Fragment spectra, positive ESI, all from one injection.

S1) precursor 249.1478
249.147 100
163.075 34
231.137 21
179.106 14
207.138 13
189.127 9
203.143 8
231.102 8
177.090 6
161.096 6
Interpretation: The ion is C15H21O3+. Confidence 1.00. RT = 5.6 min

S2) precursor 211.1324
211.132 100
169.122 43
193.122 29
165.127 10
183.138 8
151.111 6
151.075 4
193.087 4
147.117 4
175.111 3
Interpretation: Main product ions: 193.122 C12H17O2+, 169.122 C10H17O2+, 165.127 C11H17O+. Ion C12H19O3+, likely [M+H]+ of C12H18O3; structure open. Confidence 0.76. RT = 5.8 min

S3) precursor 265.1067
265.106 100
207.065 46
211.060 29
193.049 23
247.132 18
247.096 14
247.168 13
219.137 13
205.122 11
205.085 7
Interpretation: Assigned ions: 247.096 C14H15O4+, 211.060 C10H11O5+, 207.065 C11H11O4+, 205.085 C12H13O3+, 193.049 C10H9O4+. The ion is C14H17O5+. Confidence 1.00. RT = 6.0 min

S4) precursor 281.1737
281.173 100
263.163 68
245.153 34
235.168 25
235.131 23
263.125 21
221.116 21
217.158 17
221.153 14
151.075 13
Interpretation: The ion is C16H25O4+. Confidence 1.00. RT = 6.5 min.
Possible structures for C16H24O4 [M+H]+ (probability): C=C1C(C)OC2OC3(C)CCC4C(C)CCC1C24OO3, p=0.12; CC1=C2C(C)C(O)C(O)C3C(C)CCC(OC1=O)C23C, p=0.04; CC1CCC2C(C)(C)C(=O)OC3OC4(C)CCC1C32O4, p=0.03; something else, p=0.81

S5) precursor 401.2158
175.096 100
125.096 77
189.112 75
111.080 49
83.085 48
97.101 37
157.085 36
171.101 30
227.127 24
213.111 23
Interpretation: Best ion formula, uncertain: C20H33O8+. Confidence 0.70. RT = 6.5 min

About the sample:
Source given for the study: environmental samples
Instrument: LTQ Orbitrap Elite
Study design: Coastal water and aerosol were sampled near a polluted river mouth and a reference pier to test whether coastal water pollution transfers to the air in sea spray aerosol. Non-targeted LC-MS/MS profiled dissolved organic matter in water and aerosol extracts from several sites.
This injection: material: aerosol; method: LC-MS/MS positive mode, LTQ Orbitrap Elite; setting: coastal air; latitude and longitude as deposited: 32.87 N, 117.25 W
Project: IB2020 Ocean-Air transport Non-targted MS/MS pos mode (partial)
